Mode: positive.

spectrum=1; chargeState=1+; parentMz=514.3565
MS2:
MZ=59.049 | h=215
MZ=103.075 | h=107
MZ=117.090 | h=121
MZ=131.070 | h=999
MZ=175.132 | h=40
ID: Ion C24H52NO10+, likely [M+NH4]+ of C24H48O10; structure open. tR 432 s.
Fragment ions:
- 175.132: C9H19O3+
- 131.070: C6H11O3+
- 117.090: C6H13O2+
- 103.075: C5H11O2+
- 59.049: C3H7O+
Possible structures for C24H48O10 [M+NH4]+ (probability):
- 16% CC(O)COC(C)COC(C)COC(C)COC(C)COC(C)COC(C)COC(C)C(=O)O (in silico)
- 8% CC(O)COC(C)COC(C)COC(C)C(=O)OC(C)COC(C)COC(C)COC(C)CO
- 4% CC(O)COC(C)COC(C)COC(C)COC(C)COC(C)COC(C)COCCC(=O)O
- 72% something else

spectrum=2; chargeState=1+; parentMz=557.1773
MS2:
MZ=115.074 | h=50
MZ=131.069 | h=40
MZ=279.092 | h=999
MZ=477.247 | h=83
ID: Unassigned. tR 442 s.

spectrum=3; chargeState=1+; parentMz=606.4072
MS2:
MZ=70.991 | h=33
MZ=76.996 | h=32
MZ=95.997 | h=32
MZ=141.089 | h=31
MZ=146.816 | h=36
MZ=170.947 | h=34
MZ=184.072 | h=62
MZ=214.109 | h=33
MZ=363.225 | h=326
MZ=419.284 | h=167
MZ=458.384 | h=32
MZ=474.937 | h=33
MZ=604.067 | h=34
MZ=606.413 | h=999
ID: Unassigned. tR 446 s.

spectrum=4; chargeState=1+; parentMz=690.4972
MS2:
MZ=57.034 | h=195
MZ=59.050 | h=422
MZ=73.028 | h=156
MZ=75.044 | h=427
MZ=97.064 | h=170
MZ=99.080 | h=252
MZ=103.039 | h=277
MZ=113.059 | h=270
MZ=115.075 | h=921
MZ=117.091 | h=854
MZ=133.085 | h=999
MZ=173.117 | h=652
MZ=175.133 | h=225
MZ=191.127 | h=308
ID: Ion C33H72NO13+, likely [M+NH4]+ of C33H68O13; structure open. tR 451 s.
Fragment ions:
- 191.127: C9H19O4+
- 175.133: C9H19O3+
- 173.117: C9H17O3+
- 133.085: C6H13O3+
- 117.091: C6H13O2+
- 115.075: C6H11O2+
- 113.059: C6H9O2+
- 103.039: C4H7O3+
- 99.080: C6H11O+
- 97.064: C6H9O+
- 75.044: C3H7O2+
- 73.028: C3H5O2+
- 59.050: C3H7O+
- 57.034: C3H5O+

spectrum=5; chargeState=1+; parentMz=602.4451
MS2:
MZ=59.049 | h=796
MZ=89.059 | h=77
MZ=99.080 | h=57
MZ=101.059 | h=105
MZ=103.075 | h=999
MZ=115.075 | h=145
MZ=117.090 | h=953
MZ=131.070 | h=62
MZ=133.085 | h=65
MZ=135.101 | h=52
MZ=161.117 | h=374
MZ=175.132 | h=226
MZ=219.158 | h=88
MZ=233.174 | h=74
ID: Ion C29H64NO11+, likely [M+NH4]+ of C29H60O11; structure open. tR 468 s.
Fragment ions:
- 233.174: C12H25O4+
- 219.158: C11H23O4+
- 175.132: C9H19O3+
- 161.117: C8H17O3+
- 135.101: C6H15O3+
- 133.085: C6H13O3+
- 131.070: C6H11O3+
- 117.090: C6H13O2+
- 115.075: C6H11O2+
- 103.075: C5H11O2+
- 101.059: C5H9O2+
- 99.080: C6H11O+
- 89.059: C4H9O2+
- 59.049: C3H7O+
Possible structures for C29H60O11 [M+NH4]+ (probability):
- 9% CC(O)COC(C)COC(C)COC(C)COC(C)COC(C)COC(C)COC(C)COC(C)COCCO (in silico)
- 4% CCOCC(O)COC(C)COC(C)COC(C)COC(C)COC(C)COC(C)COC(C)COC(C)CO
- 87% something else

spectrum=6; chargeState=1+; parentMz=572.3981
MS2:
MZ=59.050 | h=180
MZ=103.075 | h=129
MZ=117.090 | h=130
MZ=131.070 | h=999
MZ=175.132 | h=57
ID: Ion C27H58NO11+, likely [M+NH4]+ of C27H54O11; structure open. Class: Organooxygen compounds. tR 469 s.
Fragment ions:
- 175.132: C9H19O3+
- 131.070: C6H11O3+
- 117.090: C6H13O2+
- 103.075: C5H11O2+
- 59.050: C3H7O+
Possible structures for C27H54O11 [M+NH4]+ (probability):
- 21% CC(O)COC(C)COC(C)COC(C)COC(C)COC(C)COC(C)COC(C)COC(C)C(=O)O (in silico)
- 6% CC(O)COC(C)COC(C)COC(C)C(=O)OC(C)COC(C)COC(C)COC(C)COC(C)CO
- 4% CC(O)COC(C)COC(C)COC(C)COC(C)COC(C)COC(C)COC(C)COCCC(=O)O
- 69% something else

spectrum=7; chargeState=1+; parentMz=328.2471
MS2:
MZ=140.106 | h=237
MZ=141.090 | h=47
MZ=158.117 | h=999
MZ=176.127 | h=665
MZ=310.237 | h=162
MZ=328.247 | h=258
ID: [M+H]+ of C18H33NO4; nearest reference CC(C)CC1NC(=O)CCCCCCCC(C)OC(=O)CC1O, or a close isomer. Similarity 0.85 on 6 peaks. tR 471 s.
Fragment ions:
- 328.247: C18H34NO4+ precursor
- 310.237: C18H32NO3+ (H2O lost)
- 176.127: C8H18NO3+ (C10H16O lost)
- 158.117: C8H16NO2+ (C10H18O2 lost)
- 140.106: C8H14NO+ (C10H20O3 lost)

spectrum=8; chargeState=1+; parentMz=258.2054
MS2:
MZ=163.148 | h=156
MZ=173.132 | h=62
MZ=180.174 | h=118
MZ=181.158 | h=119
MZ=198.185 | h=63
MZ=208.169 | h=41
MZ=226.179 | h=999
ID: Ion C14H28NO3+, likely [M+H]+ of C14H27NO3; structure open. Class: Fatty Acyls. tR 478 s.
Fragment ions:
- 226.179: C13H24NO2+ (CH4O lost)
- 208.169: C13H22NO+ (CH6O2 lost)
- 198.185: C12H24NO+ (C2H4O2 lost)
- 181.158: C12H21O+ (C2H7NO2 lost)
- 180.174: C12H22N+ (C2H6O3 lost)
- 173.132: C13H17+ (CH11NO3 lost)
- 163.148: C12H19+ (C2H9NO3 lost)
Possible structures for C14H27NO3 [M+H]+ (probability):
- 9% COC(=O)CCCCCCCCCCCC(N)=O (in silico)
- 3% 14-amino-14-oxotetradecanoic acid, NC(=O)CCCCCCCCCCCCC(=O)O (in silico)
- 88% something else

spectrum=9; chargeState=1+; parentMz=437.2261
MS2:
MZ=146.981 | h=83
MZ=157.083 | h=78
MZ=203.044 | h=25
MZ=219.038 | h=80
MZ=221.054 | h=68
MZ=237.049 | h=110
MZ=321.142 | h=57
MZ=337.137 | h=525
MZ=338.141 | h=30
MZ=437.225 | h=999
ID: Ion C18H39NaO8P+, likely [M+Na]+ of C18H39O8P; structure open. Class: Organic phosphoric acids and derivatives. tR 485 s.
Fragment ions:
- 437.225: C18H39NaO8P+ precursor
- 337.137: C12H27NaO7P+ (C6H12O lost)
- 321.142: C12H27NaO6P+ (C6H12O2 lost)
- 237.049: C6H15NaO6P+
- 221.054: C6H15NaO5P+
- 219.038: C6H13NaO5P+
- 203.044: C6H13NaO4P+
- 157.083: C6H14NaO3+
- 146.981: C2H5NaO4P+
Possible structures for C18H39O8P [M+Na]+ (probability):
- 36% bis(2-butoxyethyl) 2-(4-hydroxybutoxy)ethyl phosphate, CCCCOCCOP(=O)(OCCOCCCC)OCCOCCCCO
- 25% bis(2-butoxyethyl) 2-(3-hydroxybutoxy)ethyl phosphate, CCCCOCCOP(=O)(OCCOCCCC)OCCOCCC(C)O
- 4% bis(2-butoxyethyl) 2-(2-hydroxybutoxy)ethyl phosphate, CCCCOCCOP(=O)(OCCOCCCC)OCCOCC(O)CC (in silico)
- 35% something else

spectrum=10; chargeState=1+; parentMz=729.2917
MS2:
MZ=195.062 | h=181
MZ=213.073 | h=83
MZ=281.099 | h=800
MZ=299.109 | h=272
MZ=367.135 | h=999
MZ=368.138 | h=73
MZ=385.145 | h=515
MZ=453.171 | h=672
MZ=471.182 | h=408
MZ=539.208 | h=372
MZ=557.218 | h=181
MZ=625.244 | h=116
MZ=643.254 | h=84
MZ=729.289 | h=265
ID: Ion C32H50NaO17+, likely [M+Na]+ of C32H50O17; structure open. tR 493 s.
Fragment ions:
- 729.289: C32H50NaO17+ precursor
- 643.254: C28H44NaO15+ (C4H6O2 lost)
- 625.244: C28H42NaO14+ (C4H8O3 lost)
- 557.218: C24H38NaO13+ (C8H12O4 lost)
- 539.208: C24H36NaO12+ (C8H14O5 lost)
- 471.182: C20H32NaO11+
- 453.171: C20H30NaO10+
- 385.145: C16H26NaO9+
- 367.135: C16H24NaO8+
- 299.109: C12H20NaO7+
- 281.099: C12H18NaO6+
- 213.073: C8H14NaO5+
- 195.062: C8H12NaO4+
Possible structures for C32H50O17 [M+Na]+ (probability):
- 23% CC(O)CC(=O)OC(C)CC(=O)OC(C)CC(=O)OC(C)CC(=O)OC(C)CC(=O)OC(C)CC(=O)OC(C)CC(=O)OC(C)CC(=O)O (in silico)
- 77% something else

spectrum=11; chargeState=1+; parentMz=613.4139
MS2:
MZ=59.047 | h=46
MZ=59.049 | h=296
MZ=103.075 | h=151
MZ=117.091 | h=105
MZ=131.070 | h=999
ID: The ion is C30H61O12+. tR 499 s.
Fragment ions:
- 131.070: C6H11O3+
- 117.091: C6H13O2+
- 103.075: C5H11O2+
- 59.049: C3H7O+

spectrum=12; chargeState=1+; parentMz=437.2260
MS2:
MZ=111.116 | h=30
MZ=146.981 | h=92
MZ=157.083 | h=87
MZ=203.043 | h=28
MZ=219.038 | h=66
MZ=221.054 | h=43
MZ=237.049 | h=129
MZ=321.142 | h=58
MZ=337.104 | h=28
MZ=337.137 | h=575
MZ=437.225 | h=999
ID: Ion C18H39NaO8P+, likely [M+Na]+ of C18H39O8P; structure open. tR 505 s.
Fragment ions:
- 437.225: C18H39NaO8P+ precursor
- 337.137: C12H27NaO7P+ (C6H12O lost)
- 321.142: C12H27NaO6P+ (C6H12O2 lost)
- 237.049: C6H15NaO6P+
- 221.054: C6H15NaO5P+
- 219.038: C6H13NaO5P+
- 203.043: C6H13NaO4P+
- 157.083: C6H14NaO3+
- 146.981: C2H5NaO4P+
- 111.116: C8H15+
Possible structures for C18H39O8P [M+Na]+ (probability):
- 36% bis(2-butoxyethyl) 2-(4-hydroxybutoxy)ethyl phosphate, CCCCOCCOP(=O)(OCCOCCCC)OCCOCCCCO
- 25% bis(2-butoxyethyl) 2-(3-hydroxybutoxy)ethyl phosphate, CCCCOCCOP(=O)(OCCOCCCC)OCCOCCC(C)O
- 4% bis(2-butoxyethyl) 2-(2-hydroxybutoxy)ethyl phosphate, CCCCOCCOP(=O)(OCCOCCCC)OCCOCC(O)CC (in silico)
- 35% something else

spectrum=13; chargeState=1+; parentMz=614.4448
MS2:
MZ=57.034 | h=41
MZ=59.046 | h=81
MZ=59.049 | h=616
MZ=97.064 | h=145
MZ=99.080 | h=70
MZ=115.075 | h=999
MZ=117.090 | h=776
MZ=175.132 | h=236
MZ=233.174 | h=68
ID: Ion C30H64NO11+, likely [M+NH4]+ of C30H60O11; structure open. tR 512 s.
Fragment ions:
- 233.174: C12H25O4+
- 175.132: C9H19O3+
- 117.090: C6H13O2+
- 115.075: C6H11O2+
- 99.080: C6H11O+
- 97.064: C6H9O+
- 59.049: C3H7O+
- 57.034: C3H5O+
Possible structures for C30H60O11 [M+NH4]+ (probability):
- 13% CC(O)COC(C)COC(C)COC(C)COC(C)COC(C)COC(C)COC(C)COC(C)COCC1CO1 (in silico)
- 87% something else

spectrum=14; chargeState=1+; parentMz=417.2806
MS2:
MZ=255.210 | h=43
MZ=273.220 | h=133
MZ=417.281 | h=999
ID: Ion C20H42NaO7+, likely [M+Na]+ of C20H42O7; structure open. Another ion of the same compound would help confirm this. tR 516 s.
Fragment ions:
- 417.281: C20H42NaO7+ precursor
- 273.220: C19H29O+ (CH13NaO6 lost)

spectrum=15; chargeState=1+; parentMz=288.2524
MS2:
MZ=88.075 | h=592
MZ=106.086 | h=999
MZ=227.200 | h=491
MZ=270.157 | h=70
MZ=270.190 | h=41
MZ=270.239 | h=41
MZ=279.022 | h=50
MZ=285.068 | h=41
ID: Level 2: Lauryl diethanolamide | C16H33NO3 | [M+H]+ | CCCCCCCCCCCC(=O)N(CCO)CCO Branching and double-bond position are not determined by this spectrum. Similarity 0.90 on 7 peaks. tR 519 s.
Fragment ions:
- 227.200: C14H27O2+ (C2H7NO lost)
- 106.086: C4H12NO2+ (C12H22O lost)
- 88.075: C4H10NO+

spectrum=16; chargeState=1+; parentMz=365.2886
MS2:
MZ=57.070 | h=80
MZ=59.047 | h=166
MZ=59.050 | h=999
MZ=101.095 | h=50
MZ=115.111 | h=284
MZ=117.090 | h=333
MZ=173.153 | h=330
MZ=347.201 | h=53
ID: Ion C19H41O6+, likely [M+H]+ of C19H40O6; structure open. tR 526 s.
Fragment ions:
- 173.153: C10H21O2+ (C9H20O4 lost)
- 117.090: C6H13O2+
- 115.111: C7H15O+
- 101.095: C6H13O+
- 59.050: C3H7O+
- 57.070: C4H9+
Possible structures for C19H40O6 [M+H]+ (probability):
- 11% 5,8,11,14-tetramethyl-4,7,10,13,16-pentaoxaicosan-2-ol, CCCCOCC(C)OCC(C)OCC(C)OCC(C)OCC(C)O
- 10% CCCCOC(C)COC(C)COC(C)COC(C)COC(C)CO
- 5% CC(C)COC(C)COC(C)COC(C)COC(C)COC(C)CO
- 74% something else

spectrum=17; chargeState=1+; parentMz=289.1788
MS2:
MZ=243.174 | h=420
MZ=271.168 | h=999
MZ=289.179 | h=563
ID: Ion C18H25O3+, likely [M+H]+ of C18H24O3; structure open. tR 528 s.
Fragment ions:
- 289.179: C18H25O3+ precursor
- 271.168: C18H23O2+ (H2O lost)
- 243.174: C17H23O+ (CH2O2 lost)

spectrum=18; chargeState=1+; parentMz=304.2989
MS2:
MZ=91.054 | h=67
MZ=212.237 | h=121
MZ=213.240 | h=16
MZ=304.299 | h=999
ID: [M]+ of C21H38N: Benzododecinium, CCCCCCCCCCCC[N+](C)(C)Cc1ccccc1, or an isomer much like it. tR 534 s.
Fragment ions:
- 304.299: C21H38N+ precursor
- 212.237: C14H30N+ (C7H8 lost)
- 91.054: C7H7+
Possible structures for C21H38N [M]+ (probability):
- 97% Benzododecinium, CCCCCCCCCCCC[N+](C)(C)Cc1ccccc1
- 3% something else

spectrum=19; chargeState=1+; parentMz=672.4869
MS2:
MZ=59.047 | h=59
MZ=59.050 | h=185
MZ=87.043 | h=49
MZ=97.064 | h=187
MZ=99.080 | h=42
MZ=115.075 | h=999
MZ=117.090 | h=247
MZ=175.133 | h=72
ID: Ion C33H70NO12+, likely [M+NH4]+ of C33H66O12; structure open. Class: Organooxygen compounds. tR 538 s.
Fragment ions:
- 175.133: C9H19O3+
- 117.090: C6H13O2+
- 115.075: C6H11O2+
- 99.080: C6H11O+
- 97.064: C6H9O+
- 87.043: C4H7O2+
- 59.050: C3H7O+
Possible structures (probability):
- 15% CC(O)COC(C)COC(C)COC(C)COC(C)COC(C)COC(C)COC(C)COC(C)COC(C)COCC1CO1 as [M+NH4]+ (in silico)
- 13% CC(O)COC(C)COC(C)COCCN(CCOCC(C)OCC(C)OCC(C)O)CCOC(C)COC(C)COC(C)CO as [M+H]+
- 72% something else

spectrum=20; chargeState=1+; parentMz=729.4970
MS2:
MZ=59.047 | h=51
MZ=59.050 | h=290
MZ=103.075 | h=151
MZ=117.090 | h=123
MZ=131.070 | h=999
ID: The ion is C36H73O14+. Class: Organooxygen compounds. tR 541 s.
Fragment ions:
- 131.070: C6H11O3+
- 117.090: C6H13O2+
- 103.075: C5H11O2+
- 59.050: C3H7O+

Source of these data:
Source given for the study: environmental samples
Acquired on: LTQ Orbitrap Elite
This injection: material: sea spray aerosol on filter
Study: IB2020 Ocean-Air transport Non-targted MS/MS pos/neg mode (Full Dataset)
